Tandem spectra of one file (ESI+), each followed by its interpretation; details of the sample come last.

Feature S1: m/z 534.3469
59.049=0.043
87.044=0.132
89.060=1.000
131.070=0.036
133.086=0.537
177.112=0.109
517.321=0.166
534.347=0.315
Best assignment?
Ion C23H52NO12+, likely [M+NH4]+ of C23H48O12; structure open. Class: Organooxygen compounds. tR 3.4 min.
Ranked candidates for C23H48O12 [M+NH4]+: CC(O)COCCOCCOCCOCCOCCOCCOCCOCCOCCOCCO, p=0.30; COCCOCCOCCOCCOCCOCCOCCOCCOCCOCCOCCO, p=0.28; OCCCOCCOCCOCCOCCOCCOCCOCCOCCOCCOCCO, p=0.12; CC(CO)OCCOCCOCCOCCOCCOCCOCCOCCOCCOCCO (in silico), p=0.03; something else, p=0.27
Fragment ions: 59.049 C3H7O+; 87.044 C4H7O2+; 89.060 C4H9O2+; 133.086 C6H13O3+; 177.112 C8H17O4+; 517.321 C23H49O12+; 534.347 C23H52NO12+ (precursor)

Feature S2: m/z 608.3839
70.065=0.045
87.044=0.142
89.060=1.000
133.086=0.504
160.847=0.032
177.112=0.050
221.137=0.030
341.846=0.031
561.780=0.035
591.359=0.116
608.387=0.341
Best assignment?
C26H54O14, [M+NH4]+: HO-PEG13-OH or an isomer (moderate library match). OCCOCCOCCOCCOCCOCCOCCOCCOCCOCCOCCOCCOCCO. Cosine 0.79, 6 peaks. tR 3.5 min.
Fragment ions: 87.044 C4H7O2+; 89.060 C4H9O2+; 133.086 C6H13O3+; 177.112 C8H17O4+; 221.137 C10H21O5+; 608.387 C26H58NO14+ (precursor)

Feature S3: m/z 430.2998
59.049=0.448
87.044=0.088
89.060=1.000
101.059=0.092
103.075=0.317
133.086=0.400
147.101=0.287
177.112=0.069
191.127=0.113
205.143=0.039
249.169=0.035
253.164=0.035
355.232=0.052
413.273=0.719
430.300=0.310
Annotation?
Ion C19H44NO9+, likely [M+NH4]+ of C19H40O9; structure open. Class: Organooxygen compounds. tR 3.6 min.
Fragment ions: 59.049 C3H7O+; 87.044 C4H7O2+; 89.060 C4H9O2+; 101.059 C5H9O2+; 103.075 C5H11O2+; 133.086 C6H13O3+; 147.101 C7H15O3+; 177.112 C8H17O4+; 191.127 C9H19O4+; 355.232 C16H35O8+; 413.273 C19H41O9+; 430.300 C19H44NO9+ (precursor)

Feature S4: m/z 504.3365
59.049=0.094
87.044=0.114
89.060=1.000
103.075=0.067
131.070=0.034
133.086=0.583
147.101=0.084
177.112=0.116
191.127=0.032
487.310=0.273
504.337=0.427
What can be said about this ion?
Ion C22H50NO11+, likely [M+NH4]+ of C22H46O11; structure open. Class: Organooxygen compounds. tR 3.6 min.
Ranked candidates for C22H46O11 [M+NH4]+: CCOCCOCCOCCOCCOCCOCCOCCOCCOCCOCCO, p=0.56; OCCOCCOCCOCCOCCCCOCCOCCOCCOCCOCCO, p=0.03; something else, p=0.41
Fragment ions: 59.049 C3H7O+; 87.044 C4H7O2+; 89.060 C4H9O2+; 103.075 C5H11O2+; 133.086 C6H13O3+; 147.101 C7H15O3+; 177.112 C8H17O4+; 487.310 C22H47O11+; 504.337 C22H50NO11+ (precursor)

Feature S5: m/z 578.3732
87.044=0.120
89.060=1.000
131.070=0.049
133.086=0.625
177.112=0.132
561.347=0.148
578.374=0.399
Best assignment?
Ion C25H56NO13+, likely [M+NH4]+ of C25H52O13; structure open. Class: Organooxygen compounds. tR 3.6 min.
Ranked candidates for C25H52O13 [M+NH4]+: COCCOCCOCCOCCOCCOCCOCCOCCOCCOCCOCCOCCO, p=0.30; CC(O)COCCOCCOCCOCCOCCOCCOCCOCCOCCOCCOCCO, p=0.13; OCCCOCCOCCOCCOCCOCCOCCOCCOCCOCCOCCOCCO (in silico), p=0.04; something else, p=0.53
Fragment ions: 87.044 C4H7O2+; 89.060 C4H9O2+; 131.070 C6H11O3+; 133.086 C6H13O3+; 177.112 C8H17O4+; 561.347 C25H53O13+; 578.374 C25H56NO13+ (precursor)

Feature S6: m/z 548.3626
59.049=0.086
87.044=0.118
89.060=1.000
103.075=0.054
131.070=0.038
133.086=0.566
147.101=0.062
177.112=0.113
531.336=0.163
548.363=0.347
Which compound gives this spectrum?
Ion C24H54NO12+, likely [M+NH4]+ of C24H50O12; structure open. Class: Organooxygen compounds. tR 3.8 min.
Ranked candidates for C24H50O12 [M+NH4]+: CCOCCOCCOCCOCCOCCOCCOCCOCCOCCOCCOCCO (in silico), p=0.13; something else, p=0.87
Fragment ions: 59.049 C3H7O+; 87.044 C4H7O2+; 89.060 C4H9O2+; 103.075 C5H11O2+; 133.086 C6H13O3+; 147.101 C7H15O3+; 177.112 C8H17O4+; 531.336 C24H51O12+; 548.363 C24H54NO12+ (precursor)

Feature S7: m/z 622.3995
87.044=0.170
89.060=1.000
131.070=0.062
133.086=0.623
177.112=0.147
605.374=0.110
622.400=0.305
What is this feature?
Ion C27H60NO14+, likely [M+NH4]+ of C27H56O14; structure open. Class: Organooxygen compounds. tR 3.8 min.
Ranked candidates for C27H56O14 [M+NH4]+: COCCOCCOCCOCCOCCOCCOCCOCCOCCOCCOCCOCCOCCO, p=0.30; CC(O)COCCOCCOCCOCCOCCOCCOCCOCCOCCOCCOCCOCCO (in silico), p=0.04; something else, p=0.66
Fragment ions: 87.044 C4H7O2+; 89.060 C4H9O2+; 131.070 C6H11O3+; 133.086 C6H13O3+; 177.112 C8H17O4+; 605.374 C27H57O14+; 622.400 C27H60NO14+ (precursor)

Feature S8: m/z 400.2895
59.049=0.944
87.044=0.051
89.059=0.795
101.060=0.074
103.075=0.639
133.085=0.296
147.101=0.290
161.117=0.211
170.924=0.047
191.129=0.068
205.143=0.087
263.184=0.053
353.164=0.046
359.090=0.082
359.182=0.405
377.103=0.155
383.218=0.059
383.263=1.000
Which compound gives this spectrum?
Ion C18H42NO8+, likely [M+NH4]+ of C18H38O8; structure open. Class: Organooxygen compounds. tR 3.8 min.
Fragment ions: 59.049 C3H7O+; 87.044 C4H7O2+; 89.059 C4H9O2+; 101.060 C5H9O2+; 103.075 C5H11O2+; 133.085 C6H13O3+; 147.101 C7H15O3+; 161.117 C8H17O3+; 205.143 C10H21O4+; 383.263 C18H39O8+

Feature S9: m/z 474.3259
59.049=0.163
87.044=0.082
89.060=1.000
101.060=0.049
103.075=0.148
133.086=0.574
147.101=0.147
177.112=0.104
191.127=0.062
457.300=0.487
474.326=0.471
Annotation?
Ion C21H48NO10+, likely [M+NH4]+ of C21H44O10; structure open. Class: Organooxygen compounds. tR 3.9 min.
Ranked candidates for C21H44O10 [M+NH4]+: CCOCCOCCOCCOCCOCCOCCOCCOCCOCCOC, p=0.12; something else, p=0.88
Fragment ions: 59.049 C3H7O+; 87.044 C4H7O2+; 89.060 C4H9O2+; 101.060 C5H9O2+; 103.075 C5H11O2+; 133.086 C6H13O3+; 147.101 C7H15O3+; 177.112 C8H17O4+; 191.127 C9H19O4+; 457.300 C21H45O10+; 474.326 C21H48NO10+ (precursor)

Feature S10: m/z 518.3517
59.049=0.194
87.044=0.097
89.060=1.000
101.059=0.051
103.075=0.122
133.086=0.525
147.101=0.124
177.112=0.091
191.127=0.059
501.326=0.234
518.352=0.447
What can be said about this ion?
Ion C23H52NO11+, likely [M+NH4]+ of C23H48O11; structure open. tR 4.0 min.
Fragment ions: 59.049 C3H7O+; 87.044 C4H7O2+; 89.060 C4H9O2+; 101.059 C5H9O2+; 103.075 C5H11O2+; 133.086 C6H13O3+; 147.101 C7H15O3+; 177.112 C8H17O4+; 191.127 C9H19O4+; 501.326 C23H49O11+; 518.352 C23H52NO11+ (precursor)

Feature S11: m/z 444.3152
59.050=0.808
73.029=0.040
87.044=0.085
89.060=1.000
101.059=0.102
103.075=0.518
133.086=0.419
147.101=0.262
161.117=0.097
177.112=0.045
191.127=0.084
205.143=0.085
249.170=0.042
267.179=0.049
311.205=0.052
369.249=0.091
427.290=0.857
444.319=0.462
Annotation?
Ion C20H46NO9+, likely [M+NH4]+ of C20H42O9; structure open. Class: Organooxygen compounds. tR 4.0 min.
Fragment ions: 59.050 C3H7O+; 73.029 C3H5O2+; 87.044 C4H7O2+; 89.060 C4H9O2+; 101.059 C5H9O2+; 103.075 C5H11O2+; 133.086 C6H13O3+; 147.101 C7H15O3+; 161.117 C8H17O3+; 177.112 C8H17O4+; 191.127 C9H19O4+; 205.143 C10H21O4+; 267.179 C12H27O6+; 311.205 C14H31O7+; 369.249 C17H37O8+; 427.290 C20H43O9+; 444.319 C20H46NO9+ (precursor)

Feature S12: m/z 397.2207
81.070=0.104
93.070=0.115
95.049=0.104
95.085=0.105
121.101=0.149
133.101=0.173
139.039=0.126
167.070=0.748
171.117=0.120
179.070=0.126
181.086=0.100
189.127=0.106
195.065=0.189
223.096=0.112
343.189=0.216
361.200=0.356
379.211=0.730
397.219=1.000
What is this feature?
No annotation. tR 4.0 min.

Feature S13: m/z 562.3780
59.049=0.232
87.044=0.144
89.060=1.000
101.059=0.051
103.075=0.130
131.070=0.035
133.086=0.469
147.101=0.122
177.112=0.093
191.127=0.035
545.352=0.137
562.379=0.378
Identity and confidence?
Ion C25H56NO12+, likely [M+NH4]+ of C25H52O12; structure open. Class: Organooxygen compounds. tR 4.1 min.
Ranked candidates for C25H52O12 [M+NH4]+: CC(C)OCCOCCOCCOCCOCCOCCOCCOCCOCCOCCOCCO, p=0.06; CCOCCOCCOCCOCCOCCOCCOCCOCCOCCOCCOCCOC, p=0.05; CC(COCCOCCOCCOCCOCCO)OCC(C)OCC(C)OCCOCCOCCO (in silico), p=0.04; something else, p=0.85
Fragment ions: 59.049 C3H7O+; 87.044 C4H7O2+; 89.060 C4H9O2+; 101.059 C5H9O2+; 103.075 C5H11O2+; 133.086 C6H13O3+; 147.101 C7H15O3+; 177.112 C8H17O4+; 545.352 C25H53O12+; 562.379 C25H56NO12+ (precursor)

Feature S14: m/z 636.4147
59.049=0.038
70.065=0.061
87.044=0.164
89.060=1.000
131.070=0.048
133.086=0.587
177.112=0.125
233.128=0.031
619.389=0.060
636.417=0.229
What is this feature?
Ion C28H62NO14+, likely [M+NH4]+ of C28H58O14; structure open. Class: Organooxygen compounds. tR 4.1 min.
Ranked candidates for C28H58O14 [M+NH4]+: CCOCCOCCOCCOCCOCCOCCOCCOCCOCCOCCOCCOCCOCCO, p=0.19; OCCOCCOCCOCCOCCOCCOCCCCOCCOCCOCCOCCOCCOCCO (in silico), p=0.13; something else, p=0.68
Fragment ions: 87.044 C4H7O2+; 89.060 C4H9O2+; 131.070 C6H11O3+; 133.086 C6H13O3+; 177.112 C8H17O4+; 619.389 C28H59O14+; 636.417 C28H62NO14+ (precursor)

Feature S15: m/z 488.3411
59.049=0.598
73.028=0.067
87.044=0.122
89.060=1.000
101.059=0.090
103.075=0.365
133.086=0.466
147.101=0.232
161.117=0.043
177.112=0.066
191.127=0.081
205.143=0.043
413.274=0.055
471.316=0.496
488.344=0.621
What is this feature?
Ion C22H50NO10+, likely [M+NH4]+ of C22H46O10; structure open. tR 4.2 min.
Ranked candidates for C22H46O10 [M+NH4]+: CCCOCCOCCOCCOCCOCCOCCOCCOCCOCCOC, p=0.28; COCCOCCOCCOCCOCCOCCOCCOCCOCCOC(C)C, p=0.11; something else, p=0.61
Fragment ions: 59.049 C3H7O+; 73.028 C3H5O2+; 87.044 C4H7O2+; 89.060 C4H9O2+; 101.059 C5H9O2+; 103.075 C5H11O2+; 133.086 C6H13O3+; 147.101 C7H15O3+; 161.117 C8H17O3+; 177.112 C8H17O4+; 191.127 C9H19O4+; 205.143 C10H21O4+; 413.274 C19H41O9+; 471.316 C22H47O10+; 488.344 C22H50NO10+ (precursor)

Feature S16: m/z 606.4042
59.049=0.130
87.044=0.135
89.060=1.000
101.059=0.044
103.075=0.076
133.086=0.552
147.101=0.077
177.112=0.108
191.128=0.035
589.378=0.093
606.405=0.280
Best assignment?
Ion C27H60NO13+, likely [M+NH4]+ of C27H56O13; structure open. Class: Organooxygen compounds. tR 4.3 min.
Fragment ions: 59.049 C3H7O+; 87.044 C4H7O2+; 89.060 C4H9O2+; 101.059 C5H9O2+; 103.075 C5H11O2+; 133.086 C6H13O3+; 147.101 C7H15O3+; 177.112 C8H17O4+; 589.378 C27H57O13+; 606.405 C27H60NO13+ (precursor)

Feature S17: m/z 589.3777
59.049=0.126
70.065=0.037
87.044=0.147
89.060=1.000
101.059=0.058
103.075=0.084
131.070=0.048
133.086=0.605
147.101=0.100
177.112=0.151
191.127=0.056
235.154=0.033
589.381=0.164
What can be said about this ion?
Ion formula C27H57O13+; adduct and structure open. Class: Organooxygen compounds. tR 4.3 min.
Fragment ions: 59.049 C3H7O+; 87.044 C4H7O2+; 89.060 C4H9O2+; 101.059 C5H9O2+; 103.075 C5H11O2+; 131.070 C6H11O3+; 133.086 C6H13O3+; 147.101 C7H15O3+; 177.112 C8H17O4+; 191.127 C9H19O4+; 589.381 C27H57O13+ (precursor)

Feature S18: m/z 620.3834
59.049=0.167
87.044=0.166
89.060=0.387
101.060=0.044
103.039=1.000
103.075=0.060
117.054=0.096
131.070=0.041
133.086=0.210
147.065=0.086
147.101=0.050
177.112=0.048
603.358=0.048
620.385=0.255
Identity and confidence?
Ion C27H58NO14+, likely [M+NH4]+ of C27H54O14; structure open. Class: Carboxylic acids and derivatives. tR 4.4 min.
Fragment ions: 59.049 C3H7O+; 87.044 C4H7O2+; 89.060 C4H9O2+; 101.060 C5H9O2+; 103.039 C4H7O3+; 103.075 C5H11O2+; 117.054 C5H9O3+; 131.070 C6H11O3+; 133.086 C6H13O3+; 147.065 C6H11O4+; 147.101 C7H15O3+; 177.112 C8H17O4+; 603.358 C27H55O14+; 620.385 C27H58NO14+ (precursor)

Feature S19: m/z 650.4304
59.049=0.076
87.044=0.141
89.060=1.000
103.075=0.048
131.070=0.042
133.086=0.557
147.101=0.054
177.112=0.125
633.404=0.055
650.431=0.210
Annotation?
Ion C29H64NO14+, likely [M+NH4]+ of C29H60O14; structure open. Class: Organooxygen compounds. tR 4.4 min.
Fragment ions: 59.049 C3H7O+; 87.044 C4H7O2+; 89.060 C4H9O2+; 103.075 C5H11O2+; 131.070 C6H11O3+; 133.086 C6H13O3+; 147.101 C7H15O3+; 177.112 C8H17O4+; 633.404 C29H61O14+; 650.431 C29H64NO14+ (precursor)

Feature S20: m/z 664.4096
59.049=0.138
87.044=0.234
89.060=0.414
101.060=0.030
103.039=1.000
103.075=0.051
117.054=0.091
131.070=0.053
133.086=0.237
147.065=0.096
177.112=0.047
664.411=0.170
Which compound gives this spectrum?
Ion C29H62NO15+, likely [M+NH4]+ of C29H58O15; structure open. tR 4.5 min.
Fragment ions: 59.049 C3H7O+; 87.044 C4H7O2+; 89.060 C4H9O2+; 103.039 C4H7O3+; 103.075 C5H11O2+; 117.054 C5H9O3+; 131.070 C6H11O3+; 133.086 C6H13O3+; 147.065 C6H11O4+; 177.112 C8H17O4+; 664.411 C29H62NO15+ (precursor)

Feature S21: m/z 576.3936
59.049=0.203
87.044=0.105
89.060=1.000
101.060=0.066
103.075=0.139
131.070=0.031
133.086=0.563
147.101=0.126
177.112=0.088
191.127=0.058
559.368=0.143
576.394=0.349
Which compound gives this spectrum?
Ion C26H58NO12+, likely [M+NH4]+ of C26H54O12; structure open. tR 4.5 min.
Ranked candidates for C26H54O12 [M+NH4]+: COCCOCCOCCOCCOCCOCCOCCOCCOCCOCCOCCOC(C)C, p=0.21; CCCOCCOCCOCCOCCOCCOCCOCCOCCOCCOCCOCCOC, p=0.09; CCCOCCOCCOCCOCC(COCCOCCOCCOC)OCCOCCOCCOC, p=0.04; something else, p=0.66
Fragment ions: 59.049 C3H7O+; 87.044 C4H7O2+; 89.060 C4H9O2+; 101.060 C5H9O2+; 103.075 C5H11O2+; 133.086 C6H13O3+; 147.101 C7H15O3+; 177.112 C8H17O4+; 191.127 C9H19O4+; 559.368 C26H55O12+; 576.394 C26H58NO12+ (precursor)

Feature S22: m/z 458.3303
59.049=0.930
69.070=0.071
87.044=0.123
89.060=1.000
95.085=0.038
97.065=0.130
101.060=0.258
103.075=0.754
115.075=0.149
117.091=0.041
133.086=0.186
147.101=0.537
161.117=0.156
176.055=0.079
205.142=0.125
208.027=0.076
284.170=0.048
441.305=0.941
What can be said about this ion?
Ion C21H48NO9+, likely [M+NH4]+ of C21H44O9; structure open. Class: Organooxygen compounds. tR 4.5 min.
Ranked candidates for C21H44O9 [M+NH4]+: CCCCOCCOCCOCCOCCOCCOCCOCCOCCOC, p=0.17; something else, p=0.83
Fragment ions: 59.049 C3H7O+; 69.070 C5H9+; 87.044 C4H7O2+; 89.060 C4H9O2+; 97.065 C6H9O+; 101.060 C5H9O2+; 103.075 C5H11O2+; 115.075 C6H11O2+; 117.091 C6H13O2+; 133.086 C6H13O3+; 147.101 C7H15O3+; 161.117 C8H17O3+; 176.055 C6H10NO5+; 205.142 C10H21O4+; 284.170 C11H26NO7+; 441.305 C21H45O9+

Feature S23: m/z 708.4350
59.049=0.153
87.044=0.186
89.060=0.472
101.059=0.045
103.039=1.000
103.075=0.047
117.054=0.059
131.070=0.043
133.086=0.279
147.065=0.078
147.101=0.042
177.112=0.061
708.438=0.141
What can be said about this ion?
Ion C31H66NO16+, likely [M+NH4]+ of C31H62O16; structure open. Class: Carboxylic acids and derivatives. tR 4.6 min.
Fragment ions: 59.049 C3H7O+; 87.044 C4H7O2+; 89.060 C4H9O2+; 101.059 C5H9O2+; 103.039 C4H7O3+; 103.075 C5H11O2+; 117.054 C5H9O3+; 131.070 C6H11O3+; 133.086 C6H13O3+; 147.065 C6H11O4+; 147.101 C7H15O3+; 177.112 C8H17O4+; 708.438 C31H66NO16+ (precursor)

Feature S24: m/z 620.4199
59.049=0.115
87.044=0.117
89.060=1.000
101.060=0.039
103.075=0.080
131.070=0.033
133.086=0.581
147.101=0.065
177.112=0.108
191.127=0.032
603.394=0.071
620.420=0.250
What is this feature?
Ion C28H62NO13+, likely [M+NH4]+ of C28H58O13; structure open. tR 4.7 min.
Fragment ions: 59.049 C3H7O+; 87.044 C4H7O2+; 89.060 C4H9O2+; 103.075 C5H11O2+; 133.086 C6H13O3+; 147.101 C7H15O3+; 177.112 C8H17O4+; 603.394 C28H59O13+; 620.420 C28H62NO13+ (precursor)

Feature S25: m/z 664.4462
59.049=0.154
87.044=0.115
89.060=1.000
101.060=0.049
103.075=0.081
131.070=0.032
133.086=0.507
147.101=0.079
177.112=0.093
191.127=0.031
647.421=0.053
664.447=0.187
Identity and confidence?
Ion C30H66NO14+, likely [M+NH4]+ of C30H62O14; structure open. tR 4.7 min.
Fragment ions: 59.049 C3H7O+; 87.044 C4H7O2+; 89.060 C4H9O2+; 101.060 C5H9O2+; 103.075 C5H11O2+; 133.086 C6H13O3+; 147.101 C7H15O3+; 177.112 C8H17O4+; 647.421 C30H63O14+; 664.447 C30H66NO14+ (precursor)

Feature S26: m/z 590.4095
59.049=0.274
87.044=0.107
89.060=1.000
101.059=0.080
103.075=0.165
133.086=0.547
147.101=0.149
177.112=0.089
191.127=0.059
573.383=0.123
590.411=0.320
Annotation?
Ion C27H60NO12+, likely [M+NH4]+ of C27H56O12; structure open. Class: Organooxygen compounds. tR 4.9 min.
Fragment ions: 59.049 C3H7O+; 87.044 C4H7O2+; 89.060 C4H9O2+; 101.059 C5H9O2+; 103.075 C5H11O2+; 133.086 C6H13O3+; 147.101 C7H15O3+; 177.112 C8H17O4+; 191.127 C9H19O4+; 573.383 C27H57O12+; 590.411 C27H60NO12+ (precursor)

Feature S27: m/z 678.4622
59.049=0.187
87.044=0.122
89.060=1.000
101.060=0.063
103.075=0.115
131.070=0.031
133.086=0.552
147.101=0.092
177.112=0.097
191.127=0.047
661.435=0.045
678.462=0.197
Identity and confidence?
Ion C31H68NO14+, likely [M+NH4]+ of C31H64O14; structure open. Class: Organooxygen compounds. tR 5.1 min.
Fragment ions: 59.049 C3H7O+; 87.044 C4H7O2+; 89.060 C4H9O2+; 101.060 C5H9O2+; 103.075 C5H11O2+; 133.086 C6H13O3+; 147.101 C7H15O3+; 177.112 C8H17O4+; 191.127 C9H19O4+; 661.435 C31H65O14+; 678.462 C31H68NO14+ (precursor)

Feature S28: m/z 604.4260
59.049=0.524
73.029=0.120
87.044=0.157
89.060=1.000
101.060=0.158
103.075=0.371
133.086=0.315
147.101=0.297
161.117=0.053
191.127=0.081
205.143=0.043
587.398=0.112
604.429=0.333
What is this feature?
Ion C28H62NO12+, likely [M+NH4]+ of C28H58O12; structure open. Class: Organooxygen compounds. tR 5.3 min.
Fragment ions: 59.049 C3H7O+; 73.029 C3H5O2+; 87.044 C4H7O2+; 89.060 C4H9O2+; 101.060 C5H9O2+; 103.075 C5H11O2+; 133.086 C6H13O3+; 147.101 C7H15O3+; 161.117 C8H17O3+; 191.127 C9H19O4+; 205.143 C10H21O4+; 587.398 C28H59O12+; 604.429 C28H62NO12+ (precursor)

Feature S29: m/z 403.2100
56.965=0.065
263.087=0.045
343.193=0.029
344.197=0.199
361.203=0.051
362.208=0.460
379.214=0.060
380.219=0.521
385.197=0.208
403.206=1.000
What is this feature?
Unassigned. tR 7.8 min.

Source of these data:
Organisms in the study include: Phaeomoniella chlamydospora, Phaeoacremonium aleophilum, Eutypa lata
Acquired on: Q Exactive
Run details: material: fungal culture extract
Title: Fungal Siderophores
Repository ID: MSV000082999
